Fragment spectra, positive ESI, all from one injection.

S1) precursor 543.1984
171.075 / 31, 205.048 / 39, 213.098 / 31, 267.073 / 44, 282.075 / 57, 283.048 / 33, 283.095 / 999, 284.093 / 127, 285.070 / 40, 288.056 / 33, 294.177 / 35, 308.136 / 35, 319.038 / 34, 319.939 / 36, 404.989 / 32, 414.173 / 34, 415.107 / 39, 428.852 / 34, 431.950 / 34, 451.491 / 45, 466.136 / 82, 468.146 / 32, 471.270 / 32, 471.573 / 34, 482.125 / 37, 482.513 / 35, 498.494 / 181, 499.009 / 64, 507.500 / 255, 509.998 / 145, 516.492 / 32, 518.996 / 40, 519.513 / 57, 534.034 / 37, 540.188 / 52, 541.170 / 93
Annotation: Not annotated. Eluted at 321 s.

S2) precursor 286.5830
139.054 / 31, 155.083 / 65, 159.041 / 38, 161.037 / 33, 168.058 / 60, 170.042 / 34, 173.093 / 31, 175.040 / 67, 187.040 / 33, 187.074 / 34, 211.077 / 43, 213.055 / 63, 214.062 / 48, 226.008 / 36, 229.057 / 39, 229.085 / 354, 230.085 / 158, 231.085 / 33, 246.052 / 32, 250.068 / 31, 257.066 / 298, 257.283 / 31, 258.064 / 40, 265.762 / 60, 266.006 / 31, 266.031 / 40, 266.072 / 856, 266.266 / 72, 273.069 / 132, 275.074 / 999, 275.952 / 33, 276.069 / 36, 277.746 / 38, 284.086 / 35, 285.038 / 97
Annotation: Unassigned. Eluted at 333 s.

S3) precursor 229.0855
128.062 / 6, 129.072 / 5, 131.048 / 21 C9H7O+ (C5H6O2 lost), 145.100 / 6, 147.042 / 16, 155.088 / 8, 159.044 / 37 C10H7O2+ (C4H6O lost), 160.043 / 5, 171.047 / 6, 173.060 / 15 C11H9O2+ (C3H4O lost), 175.039 / 159 C10H7O3+ (C4H6 lost), 176.044 / 12, 187.038 / 68 C11H7O3+ (C3H6 lost), 187.075 / 27 C12H11O2+ (C2H2O lost), 188.044 / 5, 189.054 / 8 C11H9O3+ (C3H4 lost), 199.036 / 8, 201.055 / 23 C12H9O3+ (C2H4 lost), 201.090 / 9 C13H13O2+ (CO lost), 211.073 / 9 C14H11O2+ (H2O lost), 213.054 / 8 C13H9O3+ (CH4 lost), 214.060 / 17, 229.085 / 999 C14H13O3+ (precursor)
Annotation: Ion formula C14H13O3+; adduct and structure open. (p = 1.00). Eluted at 358 s.

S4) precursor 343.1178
84.960 / 15, 122.037 / 14, 134.062 / 15, 137.060 / 16, 178.017 / 11, 184.081 / 14, 199.024 / 12, 209.028 / 12, 253.090 / 28, 256.071 / 28, 267.065 / 13 C16H11O4+ (C3H8O2 lost), 268.073 / 20, 281.077 / 15, 282.088 / 133, 283.087 / 32, 284.066 / 12, 285.075 / 86 C16H13O5+ (C3H6O lost), 286.077 / 13, 297.076 / 24 C17H13O5+ (C2H6O lost), 299.092 / 87 C17H15O5+ (C2H4O lost), 300.094 / 19, 309.077 / 55 C18H13O5+ (CH6O lost), 309.743 / 11, 310.042 / 12, 310.080 / 31, 311.059 / 19, 311.093 / 25 C18H15O5+ (CH4O lost), 312.059 / 16, 313.070 / 306 C17H13O6+ (C2H6 lost), 314.074 / 58, 315.079 / 12, 327.080 / 40, 328.094 / 60, 329.106 / 32, 337.258 / 12, 343.118 / 999 C19H19O6+ (precursor)
Annotation: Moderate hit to Scutellarein tetramethyl ether, COc1ccc(-c2cc(=O)c3c(OC)c(OC)c(OC)cc3o2)cc1; C19H18O6 as [M+H]+. The formula is firmer than the structure. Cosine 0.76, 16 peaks. Eluted at 318 s.

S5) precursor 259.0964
145.066 / 6, 161.061 / 6, 173.058 / 8 C11H9O2+ (C4H6O2 lost), 185.054 / 7, 185.067 / 6, 189.059 / 16, 193.058 / 7, 199.072 / 9, 201.049 / 22, 201.075 / 6, 203.030 / 13, 205.050 / 19 C11H9O4+ (C4H6 lost), 211.929 / 6, 213.057 / 14, 213.090 / 8 C14H13O2+ (CH2O2 lost), 216.039 / 25, 216.940 / 6, 217.051 / 30 C12H9O4+ (C3H6 lost), 217.082 / 13, 226.060 / 8, 227.069 / 69 C14H11O3+ (CH4O lost), 228.079 / 17, 229.049 / 162 C13H9O4+ (C2H6 lost), 230.052 / 27, 230.091 / 8, 230.933 / 6, 231.064 / 8 C13H11O4+ (C2H4 lost), 234.941 / 18, 236.039 / 6, 242.088 / 8, 243.064 / 47 C14H11O4+ (CH4 lost), 244.072 / 52, 252.950 / 33, 254.955 / 9, 255.098 / 8, 259.095 / 999 C15H15O4+ (precursor)
Annotation: Ion C15H15O4+, likely [M+H]+ of C15H14O4; structure open. (p = 0.94). Eluted at 345 s.

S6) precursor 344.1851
172.077 / 30, 188.070 / 159 C11H10NO2+, 189.054 / 75 C11H9O3+, 200.070 / 85 C12H10NO2+, 241.088 / 40 C15H13O3+, 242.118 / 999 C15H16NO2+, 243.121 / 89, 259.096 / 119 C15H15O4+ (C5H11N lost), 260.129 / 135 C15H18NO3+ (C5H8O lost), 344.185 / 884 C20H26NO4+ (precursor)
Annotation: Ion formula C20H26NO4+; adduct and structure open. Class: Quinolines and derivatives. (p = 1.00). Eluted at 333 s.

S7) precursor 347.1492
85.065 / 85 C5H9O+, 175.038 / 161 C10H7O3+, 199.076 / 42 C13H11O2+, 203.031 / 39, 203.068 / 44 C12H11O3+, 227.071 / 458 C14H11O3+, 228.074 / 54, 245.080 / 999 C14H13O4+, 246.083 / 95, 325.104 / 35, 329.139 / 633 C19H21O5+ (H2O lost), 330.142 / 123, 347.147 / 66 C19H23O6+ (precursor)
Annotation: Ion C19H23O6+, likely [M+H]+ of C19H22O6; structure open. (p = 1.00). Eluted at 354 s.
Chance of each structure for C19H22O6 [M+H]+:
47% CC(C)CC(=O)OC1C(O)c2c(ccc3ccc(=O)oc23)OC1(C)C
8% CCC(C)C(=O)OC1C(O)c2c(ccc3ccc(=O)oc23)OC1(C)C
3% CC(C)CC(=O)OC1c2c(ccc3ccc(=O)oc23)OC(C)(C)C1O
42% other

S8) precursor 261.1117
149.060 / 43 C9H9O2+, 177.055 / 132 C10H9O3+ (C5H8O lost), 205.050 / 999 C11H9O4+ (C4H8 lost), 206.054 / 122, 261.112 / 681
Annotation: Ion formula C15H17O4+; adduct and structure open. (p = 1.00). Eluted at 320 s.

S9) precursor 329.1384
85.065 / 87 C5H9O+, 175.039 / 177 C10H7O3+, 199.076 / 35, 217.087 / 48 C13H13O3+, 227.070 / 513 C14H11O3+, 228.074 / 51, 245.081 / 999 C14H13O4+ (C5H8O lost), 246.084 / 137, 329.138 / 570 C19H21O5+ (precursor)
Annotation: Ion formula C19H21O5+; adduct and structure open. Class: Coumarins and derivatives. May be an in-source fragment. (p = 1.00). Eluted at 354 s.

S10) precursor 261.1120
107.090 / 31, 141.070 / 29 C11H9+, 145.030 / 188, 146.039 / 25, 147.037 / 33, 154.836 / 36, 162.031 / 50, 163.039 / 31 C9H7O3+ (C6H10O lost), 168.025 / 41, 175.031 / 27, 177.010 / 30, 178.026 / 156, 178.058 / 27, 189.047 / 46, 190.057 / 24, 193.050 / 599 C10H9O4+ (C5H8 lost), 194.025 / 38, 201.020 / 35, 201.055 / 39 C12H9O3+ (C3H8O lost), 203.032 / 105 C11H7O4+ (C4H10 lost), 205.049 / 585 C11H9O4+ (C4H8 lost), 206.047 / 104, 213.055 / 25 C13H9O3+ (C2H8O lost), 216.969 / 25, 217.048 / 28 C12H9O4+ (C3H8 lost), 219.119 / 31, 226.069 / 30, 228.071 / 25, 229.057 / 39, 229.087 / 78 C14H13O3+ (CH4O lost), 235.027 / 60, 237.077 / 30, 241.095 / 50, 243.104 / 40, 259.097 / 116, 261.112 / 999 C15H17O4+ (precursor)
Annotation: Ion C15H17O4+, likely [M+H]+ of C15H16O4; structure open. (p = 0.94). Eluted at 333 s.
Chance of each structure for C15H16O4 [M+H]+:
22% 8-hydroxy-7-methoxy-6-(3-methylbut-2-enyl)chromen-2-one, COc1c(CC=C(C)C)cc2ccc(=O)oc2c1O
78% other

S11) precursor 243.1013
115.052 / 20, 128.062 / 11, 129.072 / 10, 131.049 / 132 C9H7O+, 141.067 / 11, 143.048 / 13 C10H7O+, 145.066 / 22 C10H9O+ (C5H6O2 lost), 147.042 / 15, 153.077 / 10, 155.055 / 11, 155.087 / 16, 159.044 / 51 C10H7O2+ (C5H8O lost), 161.061 / 21, 171.048 / 27, 173.060 / 70 C11H9O2+ (C4H6O lost), 175.040 / 78 C10H7O3+ (C5H8 lost), 176.042 / 18, 184.048 / 11, 185.061 / 18 C12H9O2+ (C3H6O lost), 187.038 / 94 C11H7O3+ (C4H8 lost), 188.043 / 18, 189.055 / 335 C11H9O3+ (C4H6 lost), 190.058 / 32, 197.056 / 16, 199.041 / 21, 201.054 / 182 C12H9O3+ (C3H6 lost), 202.060 / 24, 203.071 / 31 C12H11O3+ (C3H4 lost), 212.081 / 17, 213.055 / 53 C13H9O3+ (C2H6 lost), 214.060 / 11, 215.071 / 20 C13H11O3+ (C2H4 lost), 215.107 / 11, 228.073 / 16, 229.086 / 31 C14H13O3+ (CH2 lost), 243.101 / 999 C15H15O3+ (precursor)
Annotation: Ion formula C15H15O3+; adduct and structure open. (p = 1.00). Eluted at 326 s.

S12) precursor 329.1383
83.049 / 43 C5H7O+, 123.049 / 17, 149.061 / 48 C9H9O2+, 175.038 / 18 C10H7O3+, 197.059 / 21 C13H9O2+, 208.142 / 18, 212.789 / 17, 213.052 / 18, 226.063 / 19, 229.087 / 20 C14H13O3+, 239.068 / 16 C15H11O3+ (C4H10O2 lost), 241.027 / 16, 243.061 / 22, 245.082 / 87 C14H13O4+ (C5H8O lost), 254.055 / 18, 254.091 / 32, 257.079 / 29 C15H13O4+ (C4H8O lost), 269.088 / 21, 270.103 / 17, 271.097 / 137 C16H15O4+ (C3H6O lost), 281.083 / 60 C17H13O4+ (C2H8O lost), 285.112 / 51 C17H17O4+ (C2H4O lost), 286.117 / 24, 292.110 / 17, 293.069 / 17, 297.125 / 27, 298.128 / 18, 299.126 / 149 C18H19O4+ (CH2O lost), 300.139 / 25, 307.086 / 26, 311.122 / 69, 312.147 / 16, 327.065 / 28, 327.121 / 71, 327.153 / 56, 329.138 / 999 C19H21O5+ (precursor)
Annotation: Ion formula C19H21O5+; adduct and structure open. (p = 0.91). Eluted at 343 s.

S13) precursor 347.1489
85.065 / 107 C5H9O+, 175.039 / 205 C10H7O3+, 187.039 / 36, 199.076 / 36, 203.034 / 39, 203.070 / 56 C12H11O3+, 217.087 / 41 C13H13O3+, 227.070 / 467 C14H11O3+, 228.073 / 74, 245.081 / 999 C14H13O4+, 246.083 / 106, 329.139 / 570 C19H21O5+ (H2O lost), 330.142 / 100, 347.150 / 76 C19H23O6+ (precursor)
Annotation: Ion C19H23O6+, likely [M+H]+ of C19H22O6; structure open. Class: Coumarins and derivatives. (p = 1.00). Eluted at 355 s.
Chance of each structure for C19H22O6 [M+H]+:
47% CC(C)CC(=O)OC1C(O)c2c(ccc3ccc(=O)oc23)OC1(C)C
8% CCC(C)C(=O)OC1C(O)c2c(ccc3ccc(=O)oc23)OC1(C)C
3% CC(C)CC(=O)OC1c2c(ccc3ccc(=O)oc23)OC(C)(C)C1O
42% other

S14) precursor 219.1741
79.054 / 70 C6H7+, 90.977 / 61, 105.035 / 67, 105.071 / 131, 108.060 / 73, 110.851 / 143, 117.068 / 67, 118.065 / 70, 119.068 / 58, 119.084 / 268, 120.057 / 61, 121.100 / 131 C9H13+ (C6H10O lost), 131.083 / 64, 133.099 / 58, 135.116 / 111 C10H15+ (C5H8O lost), 145.100 / 367 C11H13+ (C4H10O lost), 152.070 / 58, 154.027 / 87, 157.100 / 99 C12H13+ (C3H10O lost), 159.117 / 198 C12H15+ (C3H8O lost), 160.119 / 84, 162.019 / 70, 162.142 / 58, 169.021 / 76, 171.119 / 67, 173.131 / 213 C13H17+ (C2H6O lost), 189.166 / 105, 191.141 / 93, 195.053 / 67, 197.045 / 90, 201.165 / 836 C15H21+ (H2O lost), 202.165 / 248, 203.183 / 90, 206.058 / 96, 213.044 / 64, 219.174 / 999 C15H23O+ (precursor)
Annotation: Ion formula C15H23O+; adduct and structure open. (p = 0.99). Eluted at 333 s.

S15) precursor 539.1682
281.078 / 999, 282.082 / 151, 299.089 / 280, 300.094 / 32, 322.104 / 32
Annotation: Ion formula C30H28NaO8+; adduct and structure open. (p = 0.99). Eluted at 348 s.

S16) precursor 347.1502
85.064 / 92 C5H9O+, 175.038 / 190 C10H7O3+, 187.037 / 34, 189.022 / 69, 191.034 / 82 C10H7O4+, 203.033 / 61 C11H7O4+, 203.069 / 64 C12H11O3+, 217.085 / 40, 227.070 / 514 C14H11O3+, 229.084 / 35, 245.080 / 999 C14H13O4+, 246.087 / 131, 263.091 / 33, 303.059 / 34, 325.105 / 39, 329.138 / 586 C19H21O5+ (H2O lost), 330.142 / 48
Annotation: Ion formula C19H23O6+; adduct and structure open. Class: Coumarins and derivatives. (p = 1.00). Eluted at 353 s.

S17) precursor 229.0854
121.027 / 5, 131.047 / 27, 147.044 / 10 C9H7O2+ (C5H6O lost), 159.044 / 35 C10H7O2+ (C4H6O lost), 163.040 / 7 C9H7O3+ (C5H6 lost), 173.059 / 14 C11H9O2+ (C3H4O lost), 175.039 / 142 C10H7O3+ (C4H6 lost), 176.043 / 15, 183.079 / 6 C13H11O+ (CH2O2 lost), 185.059 / 9 C12H9O2+ (C2H4O lost), 186.063 / 8, 187.039 / 78 C11H7O3+ (C3H6 lost), 187.074 / 20 C12H11O2+ (C2H2O lost), 188.042 / 10, 189.055 / 10 C11H9O3+ (C3H4 lost), 201.054 / 13 C12H9O3+ (C2H4 lost), 201.090 / 13 C13H13O2+ (CO lost), 211.075 / 9 C14H11O2+ (H2O lost), 213.053 / 7 C13H9O3+ (CH4 lost), 214.060 / 10, 229.085 / 999 C14H13O3+ (precursor)
Annotation: Ion formula C14H13O3+; adduct and structure open. (p = 1.00). Eluted at 359 s.

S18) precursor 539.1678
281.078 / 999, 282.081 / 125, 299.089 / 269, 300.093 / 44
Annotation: Ion formula C30H28NaO8+; adduct and structure open. (p = 0.99). Eluted at 346 s.

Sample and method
Organism: Citrus sinensis
MS platform: maXis 4G
Study design: Citrus trees in groves affected by huanglongbing (HLB, citrus greening) were sampled for leaves, roots and budwood, and extracted with ethanol for untargeted metabolomics. The design compares tissues and disease ratings across rootstocks, scions and groves.
Preparation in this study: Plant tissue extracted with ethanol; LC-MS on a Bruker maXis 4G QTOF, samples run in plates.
Sample: strain: Parson Brown; hlb disease rating: 1.5; genotype: rootstock: Sour Orange; health: Survivor; material: Roots
Title: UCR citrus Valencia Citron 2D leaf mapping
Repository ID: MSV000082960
